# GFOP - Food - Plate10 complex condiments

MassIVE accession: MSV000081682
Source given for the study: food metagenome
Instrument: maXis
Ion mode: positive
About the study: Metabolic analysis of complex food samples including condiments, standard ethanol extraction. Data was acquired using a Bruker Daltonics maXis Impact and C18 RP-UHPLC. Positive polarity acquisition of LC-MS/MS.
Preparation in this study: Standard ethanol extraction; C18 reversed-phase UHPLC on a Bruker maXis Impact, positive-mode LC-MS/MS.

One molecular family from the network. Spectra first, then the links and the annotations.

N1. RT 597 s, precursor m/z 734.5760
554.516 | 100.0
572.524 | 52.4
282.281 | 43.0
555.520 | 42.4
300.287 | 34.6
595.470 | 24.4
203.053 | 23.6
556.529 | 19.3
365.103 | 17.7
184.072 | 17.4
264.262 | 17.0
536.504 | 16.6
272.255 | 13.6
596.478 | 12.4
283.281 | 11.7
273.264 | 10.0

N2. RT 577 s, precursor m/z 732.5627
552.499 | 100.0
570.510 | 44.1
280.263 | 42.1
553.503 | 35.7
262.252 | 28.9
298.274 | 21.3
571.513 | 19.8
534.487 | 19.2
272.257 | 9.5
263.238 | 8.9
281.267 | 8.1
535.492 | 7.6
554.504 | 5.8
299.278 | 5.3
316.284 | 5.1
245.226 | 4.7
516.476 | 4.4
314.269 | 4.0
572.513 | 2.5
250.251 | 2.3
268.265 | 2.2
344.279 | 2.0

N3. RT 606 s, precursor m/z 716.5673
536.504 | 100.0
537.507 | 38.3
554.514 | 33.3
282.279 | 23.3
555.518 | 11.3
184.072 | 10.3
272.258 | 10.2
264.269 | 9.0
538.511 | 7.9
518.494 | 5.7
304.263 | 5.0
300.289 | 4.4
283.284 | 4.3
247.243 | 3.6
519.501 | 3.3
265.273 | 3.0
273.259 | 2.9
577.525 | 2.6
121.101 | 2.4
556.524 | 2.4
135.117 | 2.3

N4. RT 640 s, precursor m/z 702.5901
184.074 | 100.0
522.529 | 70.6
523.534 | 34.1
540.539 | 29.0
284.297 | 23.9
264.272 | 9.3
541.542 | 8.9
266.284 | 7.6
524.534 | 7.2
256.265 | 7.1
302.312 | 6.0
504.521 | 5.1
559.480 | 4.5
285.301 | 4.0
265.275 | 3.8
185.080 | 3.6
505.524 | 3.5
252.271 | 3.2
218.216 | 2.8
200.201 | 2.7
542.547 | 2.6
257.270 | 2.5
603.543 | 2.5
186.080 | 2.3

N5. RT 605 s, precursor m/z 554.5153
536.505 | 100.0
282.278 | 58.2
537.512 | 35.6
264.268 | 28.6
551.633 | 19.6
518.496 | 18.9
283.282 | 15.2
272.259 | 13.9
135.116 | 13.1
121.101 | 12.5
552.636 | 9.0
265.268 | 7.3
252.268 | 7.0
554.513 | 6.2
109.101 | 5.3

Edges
N1 vs N3: delta m/z 18.009, +H2O
N2 vs N3: delta m/z 15.995, +O
N3 vs N5: delta m/z 162.052, +C6H10O5
N3 vs N4: delta m/z 13.977, +O -H2

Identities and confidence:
N1: Main product ions: 572.524 C34H70NO5+, 554.516 C34H68NO4+, 203.053 C8H11O6+. Likely formula C40H79NO10 ([M+H]+, ion C40H80NO10+). Confidence 1.00.
N3: Likely formula C40H77NO9 ([M+H]+, ion C40H78NO9+).
N2: Likely formula C40H77NO10 ([M+H]+, ion C40H78NO10+). Class: Sphingolipids.
N5: Composition C34H68NO4+; not identified further. Class: Sphingolipids.
N4: Main product ions: 284.297 C18H38NO+, 266.284 C18H36N+, 256.265 C16H34NO+, 184.074 C12H10NO+. [M+H]+ of C40H79NO8. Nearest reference: HexCer 34:0;O2; the fit is partial.
